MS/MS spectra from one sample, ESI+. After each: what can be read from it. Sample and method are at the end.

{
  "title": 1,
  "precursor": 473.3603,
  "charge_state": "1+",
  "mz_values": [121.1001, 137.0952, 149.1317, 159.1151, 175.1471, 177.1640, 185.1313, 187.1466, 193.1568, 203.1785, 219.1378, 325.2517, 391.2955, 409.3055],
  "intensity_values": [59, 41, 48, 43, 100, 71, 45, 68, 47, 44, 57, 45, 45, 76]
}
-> Composition C30H49O4+; not identified further. (p = 0.92). Retention time: 380 s.
Structure candidates for C30H48O4 [M+H]+, most likely first: Lycernuic ketone c, CC12CCC3C(C)(CO)C(O)CCC3(C)C1CCC1C(=CC(=O)C3C(C)(C)C(O)CCC13C)C2, p=0.06; CC1(C)CC(O)C2(C)CCC3(C)C(=CC(=O)C4C5(C)CCC(O)C(C)(CO)C5CCC43C)C2C1, p=0.04; none of these, p=0.90

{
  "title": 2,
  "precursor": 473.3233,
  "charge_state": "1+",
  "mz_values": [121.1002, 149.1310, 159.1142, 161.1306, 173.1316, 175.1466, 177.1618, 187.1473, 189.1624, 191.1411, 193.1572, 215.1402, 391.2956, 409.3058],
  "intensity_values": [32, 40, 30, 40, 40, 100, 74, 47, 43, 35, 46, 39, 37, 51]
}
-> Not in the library, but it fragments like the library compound (C=C(C)C1CCC2(C(=O)O)CCC3(C)C(CCC4C5(C)CCC(=O)C(C)(C)C5C(O)CC43C)C12) offset by +1.9793 = +O -CH2. 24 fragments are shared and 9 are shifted. So [M+H]+ of C29H44O5. The scaffold is a hypothesis. Retention time: 380 s.

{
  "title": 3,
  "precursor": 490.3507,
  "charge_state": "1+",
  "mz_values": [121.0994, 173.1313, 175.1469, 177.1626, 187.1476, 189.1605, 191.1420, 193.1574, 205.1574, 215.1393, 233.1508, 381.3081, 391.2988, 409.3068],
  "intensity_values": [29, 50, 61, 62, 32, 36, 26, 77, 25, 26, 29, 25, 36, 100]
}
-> Likely formula C29H44O5 ([M+NH4]+, ion C29H48NO5+). (p = 0.94). Retention time: 381 s.

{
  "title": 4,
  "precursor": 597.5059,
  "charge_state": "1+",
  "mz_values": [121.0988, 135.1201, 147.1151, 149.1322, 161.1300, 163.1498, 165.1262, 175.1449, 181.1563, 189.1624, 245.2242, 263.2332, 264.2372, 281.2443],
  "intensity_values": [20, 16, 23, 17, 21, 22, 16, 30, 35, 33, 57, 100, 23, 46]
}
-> Composition C36H69O6+; not identified further. (p = 0.90). Retention time: 399 s.

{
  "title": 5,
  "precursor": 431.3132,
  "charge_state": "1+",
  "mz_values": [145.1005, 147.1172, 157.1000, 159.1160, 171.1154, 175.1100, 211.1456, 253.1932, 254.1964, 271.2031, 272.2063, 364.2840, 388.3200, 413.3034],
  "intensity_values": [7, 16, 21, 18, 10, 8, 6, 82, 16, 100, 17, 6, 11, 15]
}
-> Likely formula C27H42O4 ([M+H]+, ion C27H43O4+). Class: Steroids and steroid derivatives. (p = 0.96). Retention time: 402 s.

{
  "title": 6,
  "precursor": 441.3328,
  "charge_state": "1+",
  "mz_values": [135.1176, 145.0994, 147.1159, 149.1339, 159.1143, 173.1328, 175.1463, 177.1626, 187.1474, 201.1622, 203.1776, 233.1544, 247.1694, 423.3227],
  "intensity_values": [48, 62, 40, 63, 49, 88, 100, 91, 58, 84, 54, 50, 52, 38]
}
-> Level 3: related to the [M+H-H2O]+ ion of arjunic acid, CC1(C)CCC2(C(=O)O)CCC3(C)C(=CCC4C5(C)CC(O)C(O)C(C)(C)C5CCC43C)C2C1O, with -CH2O (-30.0106 Da). (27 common, 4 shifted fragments) Ion formula C29H45O3+. Treat the relationship as a lead only. Retention time: 406 s.

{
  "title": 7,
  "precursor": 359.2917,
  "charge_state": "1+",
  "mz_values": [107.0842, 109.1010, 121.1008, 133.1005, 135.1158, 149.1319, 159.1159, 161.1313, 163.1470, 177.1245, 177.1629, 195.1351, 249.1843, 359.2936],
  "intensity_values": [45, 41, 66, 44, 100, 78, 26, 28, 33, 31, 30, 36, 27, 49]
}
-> Lithocholic acid, C24H40O3, [M+H-H2O]+, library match (level 2). SMILES CC(CCC(=O)O)C1CCC2C3CCC4CC(O)CCC4(C)C3CCC12C. Retention time: 414 s.

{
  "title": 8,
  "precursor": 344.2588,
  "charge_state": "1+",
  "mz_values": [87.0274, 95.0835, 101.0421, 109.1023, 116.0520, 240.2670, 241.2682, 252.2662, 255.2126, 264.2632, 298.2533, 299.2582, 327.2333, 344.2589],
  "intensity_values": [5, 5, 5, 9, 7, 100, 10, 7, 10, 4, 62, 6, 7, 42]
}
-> Likely formula C19H37NO2S ([M+H]+, ion C19H38NO2S+). (p = 0.97). Retention time: 441 s.
Structure candidates for C19H37NO2S [M+H]+, most likely first: CCCCCCCCCCCCCCCC1NC(C(=O)O)CS1 (in silico), p=0.21; none of these, p=0.79

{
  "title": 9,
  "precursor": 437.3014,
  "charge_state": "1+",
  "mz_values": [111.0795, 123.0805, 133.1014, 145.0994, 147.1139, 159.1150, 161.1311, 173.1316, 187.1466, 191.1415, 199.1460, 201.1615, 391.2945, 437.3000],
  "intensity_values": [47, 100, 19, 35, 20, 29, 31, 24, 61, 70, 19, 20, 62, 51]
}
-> Composition C29H41O3+; not identified further. (p = 1.00). Retention time: 442 s.

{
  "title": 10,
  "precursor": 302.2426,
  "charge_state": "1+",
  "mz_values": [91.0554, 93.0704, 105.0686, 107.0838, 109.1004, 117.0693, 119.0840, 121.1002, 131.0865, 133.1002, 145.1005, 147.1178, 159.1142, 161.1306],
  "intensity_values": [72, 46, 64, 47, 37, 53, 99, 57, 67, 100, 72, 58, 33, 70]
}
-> Composition C20H32NO+; not identified further. (p = 0.98). Retention time: 451 s.

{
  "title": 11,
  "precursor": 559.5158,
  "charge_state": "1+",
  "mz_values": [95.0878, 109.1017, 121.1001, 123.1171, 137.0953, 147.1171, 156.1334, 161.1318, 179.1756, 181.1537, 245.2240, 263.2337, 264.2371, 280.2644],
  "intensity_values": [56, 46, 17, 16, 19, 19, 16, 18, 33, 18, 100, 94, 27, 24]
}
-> Composition C36H67N2O2+; not identified further. (p = 0.99). Retention time: 451 s.

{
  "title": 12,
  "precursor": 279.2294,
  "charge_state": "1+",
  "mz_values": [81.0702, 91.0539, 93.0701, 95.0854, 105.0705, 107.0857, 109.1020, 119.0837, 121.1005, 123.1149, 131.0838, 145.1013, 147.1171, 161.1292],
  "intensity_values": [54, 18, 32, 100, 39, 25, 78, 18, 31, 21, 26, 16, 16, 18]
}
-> C18H30O2, [M+H]+: FA 18:3 or an isomer (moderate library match). Retention time: 453 s.

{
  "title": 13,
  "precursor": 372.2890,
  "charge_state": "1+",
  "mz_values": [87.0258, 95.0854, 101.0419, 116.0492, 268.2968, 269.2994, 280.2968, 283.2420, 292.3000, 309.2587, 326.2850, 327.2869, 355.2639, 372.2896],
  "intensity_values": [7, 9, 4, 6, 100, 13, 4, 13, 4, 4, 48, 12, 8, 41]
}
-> Likely formula C21H41NO2S ([M+H]+, ion C21H42NO2S+). Class: Carboxylic acids and derivatives. (p = 0.93). Retention time: 490 s.
Structure candidates for C21H41NO2S [M+H]+, most likely first: CCCCCCCCCCCCCCCCCC1NC(C(=O)O)CS1 (in silico), p=0.22; none of these, p=0.78

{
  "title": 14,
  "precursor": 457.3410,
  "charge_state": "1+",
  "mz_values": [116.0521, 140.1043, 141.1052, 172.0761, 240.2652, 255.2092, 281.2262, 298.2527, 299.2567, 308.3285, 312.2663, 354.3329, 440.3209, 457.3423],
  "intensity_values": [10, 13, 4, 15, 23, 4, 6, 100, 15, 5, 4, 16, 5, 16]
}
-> Likely formula C25H48N2O3S ([M+H]+, ion C25H49N2O3S+). Class: Carboxylic acids and derivatives. (p = 0.93). Retention time: 514 s.

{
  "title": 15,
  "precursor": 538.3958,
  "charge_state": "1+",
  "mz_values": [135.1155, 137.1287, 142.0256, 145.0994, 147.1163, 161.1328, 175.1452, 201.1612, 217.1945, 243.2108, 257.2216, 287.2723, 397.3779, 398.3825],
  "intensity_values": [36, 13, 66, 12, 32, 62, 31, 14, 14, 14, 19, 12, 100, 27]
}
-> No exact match. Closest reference: a known compound, CC(C)CCCC(C)C1CCC2C3CC=C4CC(OP(=O)(O)OCCN)CCC4(C)C3CCC12C ([M+H]+ 510.3707), shifted by +28.0313 (+C2H4). (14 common, 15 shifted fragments) Ion C31H57NO4P+, neutral C31H56NO4P. The scaffold is a hypothesis. Retention time: 518 s.

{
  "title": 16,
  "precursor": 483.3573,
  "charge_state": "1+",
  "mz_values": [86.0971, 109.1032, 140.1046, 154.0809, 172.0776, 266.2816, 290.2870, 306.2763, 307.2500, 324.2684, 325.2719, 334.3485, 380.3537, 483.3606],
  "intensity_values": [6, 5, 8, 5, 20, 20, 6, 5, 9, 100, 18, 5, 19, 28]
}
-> Likely formula C27H50N2O3S ([M+H]+, ion C27H51N2O3S+). Class: Carboxylic acids and derivatives. (p = 0.91). Retention time: 520 s.

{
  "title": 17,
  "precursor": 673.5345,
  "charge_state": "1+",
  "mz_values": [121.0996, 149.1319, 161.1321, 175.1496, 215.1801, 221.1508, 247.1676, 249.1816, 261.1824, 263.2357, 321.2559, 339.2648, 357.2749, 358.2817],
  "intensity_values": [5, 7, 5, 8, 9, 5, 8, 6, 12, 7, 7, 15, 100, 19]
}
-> Best ion formula, uncertain: C42H73O6+. (p = 0.55). Retention time: 563 s.
Structure candidates for C42H72O6 [M+H]+, most likely first: CCCCCCC(O)CC=CCCCCCCCC(=O)OC1CCC2(C)C(CCC3C2CC(O)C2(C)C(C(C)CCC(=O)O)CCC32)C1 (in silico), p=0.07; CCCCCCC(O)CC=CCCCCCCCC(=O)OC1CCC2(C)C(C1)CC(O)C1C2CCC2(C)C(C(C)CCC(=O)O)CCC12 (in silico), p=0.04; none of these, p=0.89

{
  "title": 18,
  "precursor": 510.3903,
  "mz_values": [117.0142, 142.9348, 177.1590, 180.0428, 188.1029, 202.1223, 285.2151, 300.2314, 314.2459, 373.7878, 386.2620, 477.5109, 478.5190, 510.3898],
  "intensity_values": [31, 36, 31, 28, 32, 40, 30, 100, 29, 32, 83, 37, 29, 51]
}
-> No annotation. Retention time: 565 s.

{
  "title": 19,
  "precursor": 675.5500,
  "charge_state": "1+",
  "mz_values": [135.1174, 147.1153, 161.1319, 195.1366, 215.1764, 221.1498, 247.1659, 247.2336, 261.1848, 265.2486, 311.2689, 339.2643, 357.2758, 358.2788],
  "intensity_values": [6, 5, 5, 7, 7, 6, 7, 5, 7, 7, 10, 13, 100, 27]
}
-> Composition C42H75O6+; not identified further. Class: Steroids and steroid derivatives. (p = 0.90). Retention time: 574 s.

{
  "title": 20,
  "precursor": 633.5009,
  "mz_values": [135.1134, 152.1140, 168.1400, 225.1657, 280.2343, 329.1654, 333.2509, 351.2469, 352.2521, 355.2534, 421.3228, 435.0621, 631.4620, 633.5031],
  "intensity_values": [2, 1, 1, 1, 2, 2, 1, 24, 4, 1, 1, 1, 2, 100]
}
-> No annotation. Retention time: 576 s.

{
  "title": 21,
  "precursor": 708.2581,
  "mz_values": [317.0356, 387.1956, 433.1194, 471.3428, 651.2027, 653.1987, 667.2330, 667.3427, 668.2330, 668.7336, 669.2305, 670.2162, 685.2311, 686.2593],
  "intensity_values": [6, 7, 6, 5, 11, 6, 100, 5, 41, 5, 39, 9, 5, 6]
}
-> Not annotated. Retention time: 601 s.

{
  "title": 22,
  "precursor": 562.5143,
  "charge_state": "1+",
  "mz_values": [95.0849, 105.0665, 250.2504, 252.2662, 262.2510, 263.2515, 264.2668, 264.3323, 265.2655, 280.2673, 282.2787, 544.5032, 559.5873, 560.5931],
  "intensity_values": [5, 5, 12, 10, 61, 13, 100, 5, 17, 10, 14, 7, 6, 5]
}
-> ceramide; Cer 36:3;O2; C36H67NO3; [M+H]+. Retention time: 609 s.

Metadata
Sample origin: Mus musculus
Mass spectrometer: impact
Run details: material: caecum tissue; method: C18 RP-UHPLC, Bruker Maxis Impact, positive ESI; health: healthy; extract: methanol-water (1:1)
Title: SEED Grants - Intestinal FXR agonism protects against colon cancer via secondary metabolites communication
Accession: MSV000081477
